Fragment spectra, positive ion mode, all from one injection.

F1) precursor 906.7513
561.487 : 13 [C36H65O4+] / 584.575 : 1 [C40H74NO+] / 585.490 : 3 / 587.505 : 5 [C38H67O4+] / 609.488 : 3 [C40H65O4+] / 621.486 : 3 [C41H65O4+] / 647.515 : 1 / 888.818 : 11 / 889.722 : 5 [C58H97O6+] / 906.756 : 100 [precursor]
Assignment: The ion is C58H100NO6+. Likely class: Glycerolipids. RT = 10.0 min

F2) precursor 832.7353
533.456 : 5 [C34H61O4+] / 535.473 : 7 [C34H63O4+] / 559.473 : 8 [C36H63O4+] / 561.487 : 10 [C36H65O4+] / 573.485 : 5 [C37H65O4+] / 575.501 : 13 [C37H67O4+] / 603.530 : 4 [C39H71O4+] / 773.509 : 5 / 815.717 : 3 / 832.736 : 100 [precursor]
Assignment: The ion is C52H98NO6+. Likely class: Glycerolipids. RT = 10.1 min

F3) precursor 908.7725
575.502 : 2 [C37H67O4+] / 587.501 : 13 [C38H67O4+] / 589.518 : 10 [C38H69O4+] / 601.517 : 2 [C39H69O4+] / 609.488 : 2 [C40H65O4+] / 611.501 : 4 [C40H67O4+] / 623.500 : 6 [C41H67O4+] / 826.699 : 2 [C53H94O6+•] / 891.741 : 8 [C58H99O6+] / 908.770 : 100 [precursor]
Assignment: triacylglycerol; TG 55:7; C58H98O6; [M+NH4]+. RT = 10.1 min

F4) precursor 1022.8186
649.519 : 3 [C43H69O4+] / 675.530 : 2 [C45H71O4+] / 677.549 : 10 [C45H73O4+] / 699.536 : 1 [C47H71O4+] / 701.545 : 1 [C47H73O4+] / 723.528 : 1 / 877.719 : 1 [C64H93O+] / 878.726 : 1 [C56H96NO6+] / 1005.796 : 4 [C67H105O6+] / 1022.815 : 100 [precursor]
Assignment: C67H108NO6+; most likely C67H104O6 as [M+NH4]+. No structure assigned. Likely class: Glycerolipids. RT = 10.2 min

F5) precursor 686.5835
149.022 : 24 / 167.032 : 6 / 205.085 : 6 / 261.154 : 3 / 279.158 : 28 / 365.325 : 4 / 367.335 : 6 [C27H43+] / 369.349 : 100 [C27H45+] / 391.284 : 76 [C27H37NO+•] / 686.587 : 38 [precursor]
Assignment: Precursor ion composition C47H76NO2+; no structure assigned. RT = 10.3 min

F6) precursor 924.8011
339.290 : 15 [C21H39O3+] / 575.505 : 16 / 577.519 : 31 [C37H69O4+] / 601.520 : 23 [C39H69O4+] / 603.534 : 63 [C39H71O4+] / 625.518 : 51 [C41H69O4+] / 627.537 : 16 [C41H71O4+] / 651.535 : 33 [C43H71O4+] / 907.777 : 54 [C59H103O6+] / 924.802 : 100 [precursor]
Assignment: The ion is C59H106NO6+. Likely class: Glycerolipids. RT = 10.4 min

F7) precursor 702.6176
147.117 : 2 / 161.132 : 3 / 257.225 : 3 / 283.239 : 2 / 297.260 : 5 / 369.355 : 3 / 381.351 : 100 [C28H45+] / 383.366 : 24 [C28H47+] / 685.592 : 3 / 702.615 : 55 [precursor]
Assignment: The ion is C48H80NO2+. Likely class: Steroids and steroid derivatives. RT = 10.5 min

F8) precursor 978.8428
603.532 : 9 [C39H71O4+] / 629.551 : 3 [C41H73O4+] / 631.564 : 2 [C41H75O4+] / 651.536 : 3 [C43H71O4+] / 653.550 : 2 [C43H73O4+] / 657.587 : 1 / 679.566 : 12 [C45H75O4+] / 681.585 : 1 / 961.821 : 12 [C63H109O6+] / 978.850 : 100 [precursor]
Assignment: triacylglycerol; TG 60:7; C63H108O6; [M+NH4]+. RT = 10.7 min

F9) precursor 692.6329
149.132 : 6 [C11H17+] / 177.163 : 6 [C13H21+] / 245.226 : 10 [C18H29+] / 287.237 : 13 [C20H31O+] / 305.248 : 87 [C20H33O2+] / 369.352 : 35 [C27H45+] / 370.356 : 37 / 371.366 : 94 [C27H47+] / 675.608 : 88 [C47H79O2+] / 692.634 : 100 [precursor]
Assignment: C47H82NO2+; most likely C47H78O2 as [M+NH4]+. No structure assigned. Likely class: Steroids and steroid derivatives. RT = 10.7 min.
Candidates for C47H78O2 [M+NH4]+, with the chance of each: CCCCCC=CCC=CCC=CCC=CCCCC(=O)OC1CCC2(C)C(CCC3C2CCC2(C)C(C(C)CCCC(C)C)CCC32)C1 (0.44); CCCCCC=CCC=CCC=CCC=CCCCC(=O)OC1CCCC2CCC3C4CCC(C(C)CCCC(C)C)C4(C)CCC3C21C (0.04); CCCCCC=CCC=CCC=CCC=CCCCC(=O)OCC(C)CCCC(C)C1CCC2C3CCC4CCCCC4(C)C3CCC12C (0.04); other (0.48)

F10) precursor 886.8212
563.539 : 3 / 587.540 : 15 [C39H71O3+] / 589.556 : 100 [C39H73O3+] / 591.573 : 13 [C39H75O3+] / 599.504 : 17 / 601.522 : 4 / 869.792 : 45 [C57H105O5+]
Assignment: Tentative composition C57H108NO5+. RT = 10.9 min

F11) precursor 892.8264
577.519 : 10 [C37H69O4+] / 579.535 : 2 [C37H71O4+] / 591.535 : 14 [C38H71O4+] / 593.547 : 22 [C38H73O4+] / 605.549 : 11 [C39H73O4+] / 619.566 : 13 [C40H75O4+] / 827.665 : 6 / 857.710 : 6 / 875.714 : 2 / 892.831 : 100 [precursor]
Assignment: C56H110NO6+; most likely C56H106O6 as [M+NH4]+. No structure assigned. Likely class: Glycerolipids. RT = 11.0 min

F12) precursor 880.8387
551.503 : 2 [C35H67O4+] / 579.535 : 42 [C37H71O4+] / 593.550 : 14 [C38H73O4+] / 607.565 : 21 [C39H75O4+] / 635.587 : 1 / 880.832 : 100 [precursor]
Assignment: C55H110NO6+; most likely C55H106O6 as [M+NH4]+. No structure assigned. Likely class: Glycerolipids. RT = 11.1 min

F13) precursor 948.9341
369.352 : 6 [C27H45+] / 605.550 : 6 / 619.603 : 11 [C41H79O3+] / 621.618 : 19 [C41H81O3+] / 633.584 : 5 / 647.634 : 39 [C43H83O3+] / 649.650 : 59 [C43H85O3+] / 675.665 : 33 [C45H87O3+] / 931.905 : 17 [C61H119O5+] / 948.932 : 100 [precursor]
Assignment: Tentative composition C61H122NO5+. RT = 12.2 min

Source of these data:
Organism: Mus musculus
Material: plasma
Time: 24 weeks of age
Strain: C57BL/6
Treatment: high-fat diet
Data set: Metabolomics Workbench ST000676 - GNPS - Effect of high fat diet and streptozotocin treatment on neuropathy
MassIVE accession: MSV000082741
